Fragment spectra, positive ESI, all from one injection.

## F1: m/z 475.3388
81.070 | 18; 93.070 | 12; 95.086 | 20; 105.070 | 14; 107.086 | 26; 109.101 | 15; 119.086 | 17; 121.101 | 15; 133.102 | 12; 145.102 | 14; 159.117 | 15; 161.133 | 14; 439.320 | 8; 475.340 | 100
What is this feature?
The ion is C29H47O5+. It comes off at 4.7 min.
Annotated peaks: 81.070 C6H9+; 93.070 C7H9+; 95.086 C7H11+; 105.070 C8H9+; 107.086 C8H11+; 109.101 C8H13+; 119.086 C9H11+; 121.101 C9H13+; 133.102 C10H13+; 145.102 C11H13+; 159.117 C12H15+; 161.133 C12H17+; 439.320 C29H43O3+ (loss of 2 H2O); 475.340 precursor

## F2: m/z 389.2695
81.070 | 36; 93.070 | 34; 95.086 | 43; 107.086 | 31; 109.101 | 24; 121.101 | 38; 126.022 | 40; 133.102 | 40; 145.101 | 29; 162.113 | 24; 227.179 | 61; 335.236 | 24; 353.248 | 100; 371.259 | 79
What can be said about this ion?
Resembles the [M+H-H2O]+ spectrum of cholic acid (CC(CCC(=O)O)C1CCC2C3C(O)CC4CC(O)CCC4(C)C3CC(O)C12C, m/z 391.2843); the precursor differs by -H2. Ion formula C24H37O4+. Treat the relationship as a lead only. It comes off at 4.1 min.
Annotated peaks: 81.070 C6H9+; 93.070 C7H9+; 95.086 C7H11+; 107.086 C8H11+; 109.101 C8H13+; 121.101 C9H13+; 133.102 C10H13+; 145.101 C11H13+; 227.179 C17H23+ (loss of C7H14O4); 335.236 C24H31O+ (loss of 3 H2O); 353.248 C24H33O2+ (loss of 2 H2O); 371.259 C24H35O3+ (loss of H2O)

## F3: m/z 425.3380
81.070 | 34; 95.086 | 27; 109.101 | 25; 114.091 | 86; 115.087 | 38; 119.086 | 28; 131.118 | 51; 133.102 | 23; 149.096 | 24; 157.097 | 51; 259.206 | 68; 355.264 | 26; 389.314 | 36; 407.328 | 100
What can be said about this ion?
Ion formula probably C24H45N2O4+. It comes off at 5.2 min.
Annotated peaks: 81.070 C6H9+; 95.086 C7H11+; 109.101 C8H13+; 114.091 C6H12NO+; 115.087 C5H11N2O+; 119.086 C9H11+; 131.118 C6H15N2O+; 133.102 C10H13+; 149.096 C10H13O+; 157.097 C7H13N2O2+; 407.328 C24H43N2O3+ (loss of H2O)

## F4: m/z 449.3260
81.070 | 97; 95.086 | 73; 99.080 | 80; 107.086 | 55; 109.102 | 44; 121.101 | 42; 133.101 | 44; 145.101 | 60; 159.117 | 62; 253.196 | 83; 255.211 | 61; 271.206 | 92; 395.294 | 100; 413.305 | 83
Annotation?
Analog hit: cholic acid | CC(CCC(=O)O)C1CCC2C3C(O)CC4CC(O)CCC4(C)C3CC(O)C12C | [M+H-H2O]+ | delta +58.0419 | +C3H6O. That gives C27H45O5+. The link is tentative. It comes off at 4.6 min.
Annotated peaks: 81.070 C6H9+; 95.086 C7H11+; 107.086 C8H11+; 109.102 C8H13+; 121.101 C9H13+; 133.101 C10H13+; 145.101 C11H13+; 159.117 C12H15+; 271.206 C19H27O+ (loss of C8H18O4); 395.294 C27H39O2+ (loss of 3 H2O); 413.305 C27H41O3+ (loss of 2 H2O)

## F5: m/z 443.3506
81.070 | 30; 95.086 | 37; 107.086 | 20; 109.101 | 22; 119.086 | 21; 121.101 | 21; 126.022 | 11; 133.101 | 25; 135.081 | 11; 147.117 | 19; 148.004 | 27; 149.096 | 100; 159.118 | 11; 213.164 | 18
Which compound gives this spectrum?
Level 3: related to the [M+H]+ ion of 11-oxo-alpha-amyrin, CC1CCC2(C)CCC3(C)C(=CC(=O)C4C5(C)CCC(O)C(C)(C)C5CCC43C)C2C1C, with +O -CH2 (+1.9793 Da). Ion C29H47O3+, neutral C29H46O3. The link is tentative. It comes off at 5.2 min.
Annotated peaks: 81.070 C6H9+; 95.086 C7H11+; 107.086 C8H11+; 109.101 C8H13+; 119.086 C9H11+; 121.101 C9H13+; 133.101 C10H13+; 135.081 C9H11O+; 147.117 C11H15+; 149.096 C10H13O+; 159.118 C12H15+

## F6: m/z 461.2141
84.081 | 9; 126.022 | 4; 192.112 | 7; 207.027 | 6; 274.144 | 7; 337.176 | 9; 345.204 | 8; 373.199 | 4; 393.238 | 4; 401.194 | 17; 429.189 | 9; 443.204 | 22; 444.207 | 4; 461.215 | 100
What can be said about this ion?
C21H29N6O6+ fits the precursor and fragments; [M+H]+ of C21H28N6O6. Structure not assigned. It comes off at 4.7 min.
Annotated peaks: 84.081 C5H10N+; 192.112 C8H12N6+•; 274.144 C16H20NO3+ (loss of C5H9N5O3); 373.199 C18H25N6O3+ (loss of C3H4O3); 401.194 C19H25N6O4+ (loss of C2H4O2); 429.189 C20H25N6O5+ (loss of CH4O); 443.204 C21H27N6O5+ (loss of H2O); 461.215 precursor

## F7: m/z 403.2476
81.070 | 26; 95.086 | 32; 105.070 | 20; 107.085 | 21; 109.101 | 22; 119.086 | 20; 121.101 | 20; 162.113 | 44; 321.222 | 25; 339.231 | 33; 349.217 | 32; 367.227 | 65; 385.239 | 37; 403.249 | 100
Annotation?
The ion is C24H35O5+. Likely class: Steroids and steroid derivatives. It comes off at 4.5 min.
Annotated peaks: 81.070 C6H9+; 95.086 C7H11+; 105.070 C8H9+; 107.085 C8H11+; 109.101 C8H13+; 119.086 C9H11+; 121.101 C9H13+; 321.222 C23H29O+ (loss of CH6O4); 339.231 C23H31O2+ (loss of CH2O2 + H2O); 349.217 C24H29O2+ (loss of 3 H2O); 367.227 C24H31O3+ (loss of 2 H2O); 385.239 C24H33O4+ (loss of H2O); 403.249 precursor

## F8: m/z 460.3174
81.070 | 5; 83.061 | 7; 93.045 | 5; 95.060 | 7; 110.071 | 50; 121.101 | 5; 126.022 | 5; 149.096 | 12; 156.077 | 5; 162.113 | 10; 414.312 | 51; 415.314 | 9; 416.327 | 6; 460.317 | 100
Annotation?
Best formula C26H41N3O4 as [M+H]+; not identified further. It comes off at 5.2 min.
Annotated peaks: 81.070 C6H9+; 83.061 C4H7N2+; 93.045 C5H5N2+; 95.060 C5H7N2+; 110.071 C5H8N3+; 121.101 C9H13+; 149.096 C10H13O+; 156.077 C6H10N3O2+; 162.113 C7H16NO3+; 414.312 C25H40N3O2+ (loss of CH2O2); 416.327 C25H42N3O2+ (loss of CO2); 460.317 precursor

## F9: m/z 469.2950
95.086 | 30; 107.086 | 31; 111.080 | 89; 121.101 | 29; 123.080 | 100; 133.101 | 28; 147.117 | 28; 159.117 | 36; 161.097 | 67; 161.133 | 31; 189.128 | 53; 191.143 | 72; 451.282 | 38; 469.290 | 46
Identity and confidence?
The ion is C29H41O5+. It comes off at 5.3 min.
Annotated peaks: 95.086 C7H11+; 107.086 C8H11+; 111.080 C7H11O+; 121.101 C9H13+; 123.080 C8H11O+; 133.101 C10H13+; 147.117 C11H15+; 159.117 C12H15+; 161.097 C11H13O+; 161.133 C12H17+; 189.128 C13H17O+; 191.143 C13H19O+; 469.290 precursor

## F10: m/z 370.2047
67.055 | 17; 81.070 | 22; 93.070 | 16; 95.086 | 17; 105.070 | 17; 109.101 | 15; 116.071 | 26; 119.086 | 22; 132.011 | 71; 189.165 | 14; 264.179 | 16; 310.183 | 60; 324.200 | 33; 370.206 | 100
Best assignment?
Ion C19H32NO4S+, likely [M+H]+ of C19H31NO4S; structure open. Likely class: Carboxylic acids and derivatives. It comes off at 4.9 min.
Annotated peaks: 67.055 C5H7+; 81.070 C6H9+; 93.070 C7H9+; 95.086 C7H11+; 105.070 C8H9+; 109.101 C8H13+; 116.071 C5H10NO2+; 119.086 C9H11+; 132.011 C4H6NO2S+; 189.165 C14H21+ (loss of C5H11NO4S); 264.179 C16H26NS+ (loss of C3H6O4); 310.183 C17H28NO2S+ (loss of C2H4O2); 324.200 C18H30NO2S+ (loss of CH2O2); 370.206 precursor

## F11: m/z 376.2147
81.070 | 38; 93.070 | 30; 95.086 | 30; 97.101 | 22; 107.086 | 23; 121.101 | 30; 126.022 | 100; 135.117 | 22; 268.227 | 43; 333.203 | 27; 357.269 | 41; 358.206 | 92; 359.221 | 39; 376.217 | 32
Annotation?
The ion is C18H34NO5S+. It comes off at 4.7 min.
Annotated peaks: 81.070 C6H9+; 93.070 C7H9+; 95.086 C7H11+; 97.101 C7H13+; 107.086 C8H11+; 121.101 C9H13+; 126.022 C2H8NO3S+; 135.117 C10H15+; 268.227 C16H30NO2+ (loss of C2H4O3S); 358.206 C18H32NO4S+ (loss of H2O); 376.217 precursor

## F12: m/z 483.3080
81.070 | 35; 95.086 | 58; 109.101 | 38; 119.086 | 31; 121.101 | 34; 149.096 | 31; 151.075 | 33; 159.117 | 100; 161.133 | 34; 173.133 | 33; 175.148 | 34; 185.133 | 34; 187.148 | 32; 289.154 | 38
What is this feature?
The ion is C30H43O5+. It comes off at 5.3 min.
Annotated peaks: 81.070 C6H9+; 95.086 C7H11+; 109.101 C8H13+; 119.086 C9H11+; 121.101 C9H13+; 149.096 C10H13O+; 151.075 C9H11O2+; 159.117 C12H15+; 161.133 C12H17+; 173.133 C13H17+; 175.148 C13H19+; 185.133 C14H17+; 187.148 C14H19+

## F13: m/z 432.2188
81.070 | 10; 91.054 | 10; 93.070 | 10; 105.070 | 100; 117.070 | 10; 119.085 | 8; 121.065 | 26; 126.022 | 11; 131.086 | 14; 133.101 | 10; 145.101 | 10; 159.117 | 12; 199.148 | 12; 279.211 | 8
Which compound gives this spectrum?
Formula only (level 4): C24H33NO4S, [M+H]+. It comes off at 5.1 min.
Annotated peaks: 81.070 C6H9+; 91.054 C7H7+; 93.070 C7H9+; 105.070 C8H9+; 117.070 C9H9+; 119.085 C9H11+; 121.065 C8H9O+; 126.022 C2H8NO3S+; 131.086 C10H11+; 133.101 C10H13+; 145.101 C11H13+; 159.117 C12H15+; 199.148 C15H19+; 279.211 C21H27+ (loss of C3H7NO4S)

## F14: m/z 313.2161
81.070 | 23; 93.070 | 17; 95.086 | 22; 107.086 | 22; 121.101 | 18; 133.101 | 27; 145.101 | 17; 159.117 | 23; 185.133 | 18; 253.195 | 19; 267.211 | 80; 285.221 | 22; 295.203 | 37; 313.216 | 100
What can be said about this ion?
The ion is C21H29O2+. It comes off at 4.4 min.
Annotated peaks: 81.070 C6H9+; 93.070 C7H9+; 95.086 C7H11+; 107.086 C8H11+; 121.101 C9H13+ (loss of C12H16O2); 133.101 C10H13+ (loss of C11H16O2); 145.101 C11H13+ (loss of C10H16O2); 159.117 C12H15+ (loss of C9H14O2); 185.133 C14H17+ (loss of C7H12O2); 253.195 C19H25+ (loss of C2H4O2); 267.211 C20H27+ (loss of CH2O2); 285.221 C20H29O+ (loss of CO); 313.216 precursor

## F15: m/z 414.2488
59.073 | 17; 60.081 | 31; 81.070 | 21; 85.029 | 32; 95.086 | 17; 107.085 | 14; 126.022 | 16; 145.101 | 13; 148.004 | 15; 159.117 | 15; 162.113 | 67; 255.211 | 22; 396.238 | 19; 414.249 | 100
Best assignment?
Ion C21H36NO7+, likely [M+H]+ of C21H35NO7; structure open. It comes off at 4.5 min.
Annotated peaks: 60.081 C3H10N+; 81.070 C6H9+; 85.029 C4H5O2+; 95.086 C7H11+; 107.085 C8H11+; 145.101 C11H13+; 159.117 C12H15+; 162.113 C7H16NO3+; 255.211 C19H27+ (loss of C2H9NO7); 396.238 C21H34NO6+ (loss of H2O); 414.249 precursor

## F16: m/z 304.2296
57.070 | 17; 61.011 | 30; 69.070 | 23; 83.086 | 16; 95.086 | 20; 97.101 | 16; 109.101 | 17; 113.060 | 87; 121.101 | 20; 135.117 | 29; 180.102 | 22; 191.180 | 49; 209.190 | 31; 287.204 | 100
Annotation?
The ion is C16H34NO2S+. It comes off at 5.4 min.
Annotated peaks: 57.070 C4H9+; 61.011 C2H5S+; 69.070 C5H9+; 83.086 C6H11+; 95.086 C7H11+; 97.101 C7H13+; 109.101 C8H13+ (loss of C8H21NO2S); 113.060 C6H9O2+ (loss of C10H25NS); 121.101 C9H13+ (loss of C7H21NO2S); 135.117 C10H15+ (loss of C6H19NO2S); 191.180 C14H23+ (loss of C2H11NO2S); 209.190 C14H25O+ (loss of C2H9NOS); 287.204 C16H31O2S+ (loss of NH3)

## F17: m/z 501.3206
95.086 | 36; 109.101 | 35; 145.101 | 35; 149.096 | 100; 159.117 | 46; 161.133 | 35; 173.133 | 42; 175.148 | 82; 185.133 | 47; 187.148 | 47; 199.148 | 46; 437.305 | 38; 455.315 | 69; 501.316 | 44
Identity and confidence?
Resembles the [M+H-H2O]+ spectrum of Arjungenin (CC1(C)CCC2(C(=O)O)CCC3(C)C(=CCC4C5(C)CC(O)C(O)C(C)(CO)C5CCC43C)C2C1O, m/z 487.3418); the precursor differs by +O -H2. Ion formula C30H45O6+. The scaffold is a hypothesis. It comes off at 5.3 min.
Annotated peaks: 95.086 C7H11+; 109.101 C8H13+; 145.101 C11H13+; 149.096 C10H13O+; 159.117 C12H15+; 161.133 C12H17+; 173.133 C13H17+; 175.148 C13H19+; 185.133 C14H17+; 187.148 C14H19+; 199.148 C15H19+; 455.315 C29H43O4+ (loss of CH2O2); 501.316 precursor

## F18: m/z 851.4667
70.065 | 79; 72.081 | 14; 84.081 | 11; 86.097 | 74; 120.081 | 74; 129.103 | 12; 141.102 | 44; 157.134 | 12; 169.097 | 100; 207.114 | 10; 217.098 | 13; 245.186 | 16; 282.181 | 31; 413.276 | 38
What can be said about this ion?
The ion is C43H63N8O10+. It comes off at 4.0 min.
Annotated peaks: 70.065 C4H8N+; 72.081 C4H10N+; 84.081 C5H10N+; 86.097 C5H12N+; 120.081 C8H10N+; 129.103 C6H13N2O+; 141.102 C7H13N2O+; 157.134 C8H17N2O+; 169.097 C8H13N2O2+; 207.114 C11H15N2O2+; 217.098 C12H13N2O2+; 245.186 C12H25N2O3+; 282.181 C14H24N3O3+

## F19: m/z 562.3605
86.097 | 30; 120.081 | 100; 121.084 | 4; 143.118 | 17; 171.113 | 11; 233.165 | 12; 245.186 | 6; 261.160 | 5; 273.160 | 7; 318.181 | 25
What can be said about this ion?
Ion C29H48N5O6+, likely [M+H]+ of C29H47N5O6; structure open. It comes off at 4.1 min.
Annotated peaks: 86.097 C5H12N+; 120.081 C8H10N+; 143.118 C7H15N2O+; 171.113 C8H15N2O2+; 233.165 C14H21N2O+; 245.186 C12H25N2O3+; 261.160 C15H21N2O2+; 273.160 C16H21N2O2+; 318.181 C17H24N3O3+

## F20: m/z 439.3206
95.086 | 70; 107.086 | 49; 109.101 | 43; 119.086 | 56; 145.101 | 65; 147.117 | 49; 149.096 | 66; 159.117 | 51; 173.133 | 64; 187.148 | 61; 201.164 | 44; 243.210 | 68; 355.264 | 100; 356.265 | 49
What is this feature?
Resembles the [M+H]+ spectrum of a known compound (CC(=CCCC(C)C1CCC2(C)C3=CCC4C(C)(C)C(=O)CCC4(C)C3CCC12C)C(=O)O, m/z 455.3520); the precursor differs by -CH4. Likely C29H42O3, observed as [M+H]+. The link is tentative. It comes off at 4.9 min.
Annotated peaks: 95.086 C7H11+; 107.086 C8H11+; 109.101 C8H13+; 119.086 C9H11+; 145.101 C11H13+; 147.117 C11H15+; 149.096 C10H13O+; 159.117 C12H15+; 173.133 C13H17+; 187.148 C14H19+; 201.164 C15H21+
